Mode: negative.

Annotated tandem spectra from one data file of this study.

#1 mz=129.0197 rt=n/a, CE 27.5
67.0190:999[C4H3O- loss of CH2O3] 88.0405:629 57.0345:333[C3H5O- loss of C2O3] 68.9983:259[C3HO2- loss of C2H4O2] 129.0197:222[C5H5O4- (precursor)] 85.0295:185[C4H5O2- loss of CO2] 71.0139:148[C3H3O2- loss of C2H2O2] 72.9932:148[C2HO3- loss of C3H4O] 55.0187:111[C3H3O- loss of C2H2O3] 72.0093:74
Result: Composition C5H5O4-; not identified further. (p = 1.00)

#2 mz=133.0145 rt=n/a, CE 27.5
115.0039:999[C4H3O4- loss of H2O] 71.0139:961[C3H3O2- loss of CH2O3] 72.9932:264[C2HO3- loss of C2H4O2] 133.0144:182[C4H5O5- (precursor)] 89.0245:90[C3H5O3- loss of CO2] 116.0070:42 72.0174:35
Result: Composition C4H5O5-; not identified further. Class: Hydroxy acids and derivatives. (p = 1.00)

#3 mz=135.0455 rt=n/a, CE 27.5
135.0454:999[C8H7O2- (precursor)] 107.0503:54[C7H7O- loss of CO] 99.9260:31 108.0217:29[C6H4O2-•] 89.0398:24[C7H5- loss of CH2O2] 117.0349:23[C8H5O- loss of H2O] 93.0346:21[C6H5O- loss of C2H2O] 91.0556:12[C7H7- loss of CO2] 94.0297:12 86.9339:8
Result: Composition C8H7O2-; not identified further. (p = 1.00)

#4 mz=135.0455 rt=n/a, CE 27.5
135.0455:999[C8H7O2- (precursor)] 107.0505:53[C7H7O- loss of CO] 108.0219:26[C6H4O2-•] 99.9261:25 117.0348:20[C8H5O- loss of H2O] 89.0398:19[C7H5- loss of CH2O2] 93.0348:13[C6H5O- loss of C2H2O] 91.0552:12[C7H7- loss of CO2] 106.0427:11[C7H6O-•] 94.0301:8
Result: Composition C8H7O2-; not identified further. (p = 1.00)

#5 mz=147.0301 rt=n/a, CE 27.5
87.0089:999[C3H3O3- loss of C2H4O2] 85.0295:591[C4H5O2- loss of CH2O3] 101.0609:542 71.0503:425 69.0678:212 57.0346:210[C3H5O- loss of C2H2O4] 129.0197:159[C5H5O4- loss of H2O] 147.0303:154[C5H7O5- (precursor)] 59.0139:131[C2H3O2- loss of C3H4O3] 71.0138:121[C3H3O2- loss of C2H4O3]
Result: Composition C5H7O5-; not identified further. Class: Fatty Acyls. (p = 1.00)

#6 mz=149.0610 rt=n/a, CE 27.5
134.0375:999[C8H6O2-•] 121.0297:178[C7H5O2- loss of C2H4] 135.0410:78 93.0346:61[C6H5O- loss of C3H4O] 149.0608:32[C9H9O2- (precursor)]
Result: Composition C9H9O2-; not identified further. Class: Phenols. (p = 1.00)

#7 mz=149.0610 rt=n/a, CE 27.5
134.0375:999[C8H6O2-•] 121.0297:178[C7H5O2- loss of C2H4] 135.0410:78 93.0346:61[C6H5O- loss of C3H4O] 149.0608:32[C9H9O2- (precursor)]
Result: Composition C9H9O2-; not identified further. Class: Phenols. (p = 1.00)

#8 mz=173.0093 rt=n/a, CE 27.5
71.0139:999[C3H3O2- loss of C3H2O4] 142.9987:430[C5H3O5- loss of CH2O] 124.9882:312 99.0089:311[C4H3O3- loss of C2H2O3] 72.9931:207[C2HO3- loss of C4H4O3] 131.0828:146 173.0091:141[C6H5O6- (precursor)] 93.0347:105 55.0188:84[C3H3O- loss of C3H2O5] 73.0295:78[C3H5O2- loss of C3O4]
Result: Level 3: C6H6O6 | [M-H]- | Dehydroascorbic acid or isomer | O=C1OC(C(O)CO)C(=O)C1=O. Belongs to Lactones.

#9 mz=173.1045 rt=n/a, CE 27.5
131.0827:999[C5H11N2O2- loss of CH2N2] 173.1045:50[C6H13N4O2- (precursor)]
Result: Arginine, NC(N)=NCCCC(N)C(=O)O; C6H14N4O2, [M-H]-. No standard was run. Class: Carboxylic acids and derivatives. (p = 0.92).
Possible structures for C6H14N4O2 [M-H]- (probability): Arginine, NC(N)=NCCCC(N)C(=O)O, p=0.92 | none of these, p=0.08

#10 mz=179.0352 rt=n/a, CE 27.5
135.0454:999[C8H7O2- loss of CO2] 179.0352:145[C9H7O4- (precursor)] 134.0377:71 136.0486:44
Result: Composition C9H7O4-; not identified further. Class: Cinnamic acids and derivatives. (p = 1.00)

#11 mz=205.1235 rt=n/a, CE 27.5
205.1236:999[C13H17O2- (precursor)] 175.1130:913[C12H15O- loss of CH2O] 163.1130:434[C11H15O- loss of C2H2O] 187.1131:366[C13H15O- loss of H2O] 121.0661:229[C8H9O- loss of C5H8O] 160.0895:126[C11H12O-•] 161.0975:124[C11H13O- loss of C2H4O] 106.0426:115[C7H6O-•] 147.0817:103[C10H11O- loss of C3H6O] 190.1005:98[C12H14O2-•]
Result: Composition C13H17O2-; not identified further. (p = 1.00)

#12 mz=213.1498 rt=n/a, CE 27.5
213.1498:999[C12H21O3- (precursor)] 71.0503:191[C4H7O- loss of C8H14O2] 169.1235:154[C10H17O2- loss of C2H4O] 127.1131:99[C8H15O- loss of C4H6O2] 197.9922:48 115.0403:28[C5H7O3- loss of C7H14] 97.0296:26[C5H5O2- loss of C7H16O] 115.0767:26[C6H11O2- loss of C6H10O] 195.1386:21[C12H19O2- loss of H2O] 97.0661:20[C6H9O- loss of C6H12O2]
Result: C12H21O3-; most likely C12H22O3 as [M-H]-. No structure assigned. (p = 0.99)

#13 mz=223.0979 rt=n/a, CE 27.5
135.1182:999[C10H15- loss of C2O4] 59.0139:844[C2H3O2- loss of C10H12O2] 179.1078:418[C11H15O2- loss of CO2] 208.0378:81 193.0143:78 149.0246:64[C8H5O3- loss of C4H10O] 223.0970:62[C12H15O4- (precursor)] 109.0657:52[C7H9O- loss of C5H6O3] 121.0298:51[C7H5O2- loss of C5H10O2] 74.9908:49
Result: C12H15O4-; most likely C12H16O4 as [M-H]-. No structure assigned. (p = 0.94)

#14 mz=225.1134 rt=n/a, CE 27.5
181.1235:999[C11H17O2- loss of CO2] 225.1131:170[C12H17O4- (precursor)] 59.0137:37 182.1267:34
Result: Composition C12H17O4-; not identified further. (p = 1.00)

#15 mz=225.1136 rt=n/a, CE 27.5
225.1129:999[C12H17O4- (precursor)] 207.1028:766[C12H15O3- loss of H2O] 61.9883:390 178.8343:385 181.1239:316[C11H17O2- loss of CO2] 143.8653:140 59.0137:124[C2H3O2- loss of C10H14O2] 141.8684:120 97.0300:116[C5H5O2- loss of C7H12O2] 163.1125:112[C11H15O- loss of CH2O3]
Result: Composition C12H17O4-; not identified further. (p = 0.97)

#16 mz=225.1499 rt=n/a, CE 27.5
225.1497:999[C13H21O3- (precursor)] 207.1387:216[C13H19O2- loss of H2O] 61.9884:171 178.8343:126 195.1394:96[C12H19O2- loss of CH2O] 59.0138:70[C2H3O2- loss of C11H18O] 197.1545:52[C12H21O2- loss of CO] 126.9051:31 143.8650:27 93.0344:25[C6H5O- loss of C7H16O2]
Result: Composition C13H21O3-; not identified further. (p = 0.94)

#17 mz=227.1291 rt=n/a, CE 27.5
183.1388:999[C11H19O2- loss of CO2] 227.1282:295[C12H19O4- (precursor)] 88.0403:220 180.8316:177 209.1171:175
Result: Composition C12H19O4-; not identified further. (p = 1.00)

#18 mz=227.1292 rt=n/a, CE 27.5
183.1392:999[C11H19O2- loss of CO2] 165.1287:188[C11H17O- loss of CH2O3] 227.1291:144[C12H19O4- (precursor)] 184.1423:36
Result: Composition C12H19O4-; not identified further. Class: Fatty Acyls. (p = 1.00)

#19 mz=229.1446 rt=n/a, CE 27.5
229.1444:999[C12H21O4- (precursor)] 127.1132:52[C8H15O- loss of C4H6O3] 125.0975:47[C8H13O- loss of C4H8O3] 211.1344:41[C12H19O3- loss of H2O] 209.1180:23 59.0137:21[C2H3O2- loss of C10H18O2] 57.0345:20[C3H5O- loss of C9H16O3] 155.1441:18[C10H19O- loss of C2H2O3] 167.1450:14[C11H19O- loss of CH2O3] 170.8836:14
Result: Composition C12H21O4-; not identified further. (p = 1.00)

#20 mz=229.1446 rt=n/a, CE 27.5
229.1444:999[C12H21O4- (precursor)] 211.1343:64[C12H19O3- loss of H2O] 127.1131:57[C8H15O- loss of C4H6O3] 171.1030:51[C9H15O3- loss of C3H6O] 209.1181:33 125.0971:29[C8H13O- loss of C4H8O3] 155.1442:23[C10H19O- loss of C2H2O3] 69.9652:16 57.0344:14[C3H5O- loss of C9H16O3] 167.1440:14[C11H19O- loss of CH2O3]
Result: Composition C12H21O4-; not identified further. (p = 1.00)

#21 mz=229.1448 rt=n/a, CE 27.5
229.1447:999[C12H21O4- (precursor)] 211.1343:63[C12H19O3- loss of H2O] 171.1031:48[C9H15O3- loss of C3H6O] 127.1132:46[C8H15O- loss of C4H6O3] 69.0959:34 125.0975:31[C8H13O- loss of C4H8O3] 209.1189:31 155.1445:24[C10H19O- loss of C2H2O3] 57.0344:17[C3H5O- loss of C9H16O3] 149.0607:17[C9H9O2- loss of C3H12O2]
Result: Composition C12H21O4-; not identified further. (p = 1.00)

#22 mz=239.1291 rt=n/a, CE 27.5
239.1291:999[C13H19O4- (precursor)] 57.0345:906[C3H5O- loss of C10H14O3] 195.1391:857[C12H19O2- loss of CO2] 123.0817:334[C8H11O- loss of C5H8O3] 151.1130:199[C10H15O- loss of C3H4O3] 109.0660:180[C7H9O- loss of C6H10O3] 135.0819:73[C9H11O- loss of C4H8O3] 69.0746:63 69.0346:55[C4H5O- loss of C9H14O3] 125.0972:55[C8H13O- loss of C5H6O3]
Result: Composition C13H19O4-; not identified further. (p = 1.00)

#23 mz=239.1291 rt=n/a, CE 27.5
195.1391:999[C12H19O2- loss of CO2] 223.0283:144 239.1281:126[C13H19O4- (precursor)] 59.0138:100[C2H3O2- loss of C11H16O2] 160.8424:94 96.9601:84 61.9882:60 170.8843:50 99.9499:39
Result: Composition C13H19O4-; not identified further. (p = 0.99)

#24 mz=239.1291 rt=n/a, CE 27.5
195.1391:999[C12H19O2- loss of CO2] 154.0637:350[C8H10O3-•] 139.0402:141[C7H7O3- loss of C6H12O] 167.1443:99[C11H19O- loss of C2O3] 101.0609:78[C5H9O2- loss of C8H10O2] 109.0659:60[C7H9O- loss of C6H10O3] 239.1290:57[C13H19O4- (precursor)] 179.1078:49[C11H15O2- loss of C2H4O2] 111.0817:46[C7H11O- loss of C6H8O3] 196.1428:41
Result: Composition C13H19O4-; not identified further. (p = 0.99)

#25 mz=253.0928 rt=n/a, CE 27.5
59.0138:999[C2H3O2- loss of C7H14O6] 71.0139:545[C3H3O2- loss of C6H14O6] 253.0931:538[C9H17O8- (precursor)] 101.0245:491[C4H5O3- loss of C5H12O5] 89.0246:490[C3H5O3- loss of C6H12O5] 161.0456:228[C6H9O5- loss of C3H8O3] 113.0246:223[C5H5O3- loss of C4H12O5] 69.0617:150 154.9751:148 119.0353:121[C4H7O4- loss of C5H10O4]
Result: Composition C9H17O8-; not identified further. Class: Glycerolipids. (p = 1.00)

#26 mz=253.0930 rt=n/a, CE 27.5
59.0138:999[C2H3O2- loss of C7H14O6] 71.0139:702[C3H3O2- loss of C6H14O6] 253.0932:686[C9H17O8- (precursor)] 101.0245:642[C4H5O3- loss of C5H12O5] 89.0245:596[C3H5O3- loss of C6H12O5] 154.9964:336 161.0458:312[C6H9O5- loss of C3H8O3] 193.0143:301 113.0246:294[C5H5O3- loss of C4H12O5] 136.9858:289
Result: Composition C9H17O8-; not identified further. Class: Glycerolipids. (p = 1.00)

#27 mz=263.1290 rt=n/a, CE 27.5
57.0345:999[C3H5O-] 219.1391:605[C14H19O2- loss of CO2] 263.1292:558[C15H19O4- (precursor)] 177.1286:376[C12H17O- loss of C3H2O3] 83.0503:367[C5H7O- loss of C10H12O3] 151.0403:367[C8H7O3- loss of C7H12O] 149.0973:340[C10H13O- loss of C5H6O3] 161.0974:268[C11H13O- loss of C4H6O3] 59.0138:177[C2H3O2-] 95.0141:174[C5H3O2- loss of C10H16O2]
Result: C15H19O4-; most likely C15H20O4 as [M-H]-. No structure assigned. (p = 0.99)

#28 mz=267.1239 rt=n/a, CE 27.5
59.0138:999[C2H3O2-] 223.1340:464[C13H19O3- loss of CO2] 267.1235:74[C14H19O5- (precursor)] 207.1026:45[C12H15O3- loss of C2H4O2] 57.0345:32
Result: Composition C14H19O5-; not identified further. (p = 1.00)

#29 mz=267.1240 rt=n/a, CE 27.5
59.0138:999[C2H3O2-] 223.1339:354[C13H19O3- loss of CO2] 267.1240:105[C14H19O5- (precursor)] 57.0346:51[C3H5O-] 207.1030:40[C12H15O3- loss of C2H4O2]
Result: Composition C14H19O5-; not identified further. (p = 1.00)

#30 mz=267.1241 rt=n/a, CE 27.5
59.0139:999[C2H3O2-] 223.1342:406[C13H19O3- loss of CO2] 267.1256:65[C14H19O5- (precursor)] 161.1334:33
Result: Composition C14H19O5-; not identified further. (p = 1.00)

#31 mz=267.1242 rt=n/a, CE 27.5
59.0139:999[C2H3O2-] 223.1346:438[C13H19O3- loss of CO2] 121.0295:284[C7H5O2- loss of C7H14O3] 183.0813:152[C13H11O- loss of CH8O4] 90.0023:140
Result: Composition C14H19O5-; not identified further. (p = 0.91)

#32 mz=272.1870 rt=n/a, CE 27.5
272.1868:999[C14H26NO4- (precursor)] 59.0138:129[C2H3O2-] 99.0817:47[C6H11O- loss of C8H15NO3] 254.1759:30[C14H24NO3- loss of H2O] 71.0244:24 200.1649:24 270.1701:22 83.0503:19[C5H7O- loss of C9H19NO3] 71.0138:16[C3H3O2-] 94.0660:14[C6H8N- loss of C8H18O4]
Result: Composition C14H26NO4-; not identified further. (p = 0.94)

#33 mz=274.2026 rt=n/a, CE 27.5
274.2025:999[C14H28NO4- (precursor)] 256.1925:64[C14H26NO3- loss of H2O] 85.0659:41[C5H9O- loss of C9H19NO3] 141.1287:39[C9H17O- loss of C5H11NO3] 59.0137:25[C2H3O2-] 272.1860:23 119.0505:21[C8H7O- loss of C6H21NO3] 206.8706:14 85.0113:13 182.1984:13
Result: Composition C14H28NO4-; not identified further. (p = 0.98)

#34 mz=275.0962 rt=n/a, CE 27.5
275.0960:999[C12H19O5S- (precursor)] 80.9652:599[HO3S- loss of C12H18O2] 189.9943:194[C6H6O5S-•] 79.9574:184 155.1080:50[C9H15O2- loss of C3H4O3S] 174.9707:20 211.1344:19
Result: C12H19O5S-; most likely C12H20O5S as [M-H]-. No structure assigned. (p = 0.95)

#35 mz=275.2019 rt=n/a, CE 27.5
275.2018:999[C18H27O2- (precursor)] 231.2117:113[C17H27- loss of CO2] 59.0138:86[C2H3O2-] 116.9288:28 177.1649:25[C13H21- loss of C5H6O2] 69.9915:13 72.9329:13
Result: Composition C18H27O2-; not identified further. Class: Fatty Acyls. (p = 1.00)

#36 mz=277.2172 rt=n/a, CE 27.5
277.2173:999[C18H29O2- (precursor)] 59.0139:21[C2H3O2-] 259.2073:6[C18H27O- loss of H2O] 71.0138:5[C3H3O2-]
Result: Composition C18H29O2-; not identified further. Class: Fatty Acyls. (p = 1.00)

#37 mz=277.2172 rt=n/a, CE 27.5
277.2173:999[C18H29O2- (precursor)] 59.0138:22[C2H3O2-] 71.0138:7[C3H3O2-] 233.2272:5[C17H29- loss of CO2] 259.2067:5[C18H27O- loss of H2O] 275.2018:5
Result: Composition C18H29O2-; not identified further. Class: Fatty Acyls. (p = 1.00)

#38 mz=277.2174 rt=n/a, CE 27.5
277.2173:999[C18H29O2- (precursor)] 59.0138:27[C2H3O2-] 233.2283:7[C17H29- loss of CO2] 259.2043:6 97.0654:5[C6H9O- loss of C12H20O] 275.2032:5
Result: Composition C18H29O2-; not identified further. (p = 1.00)
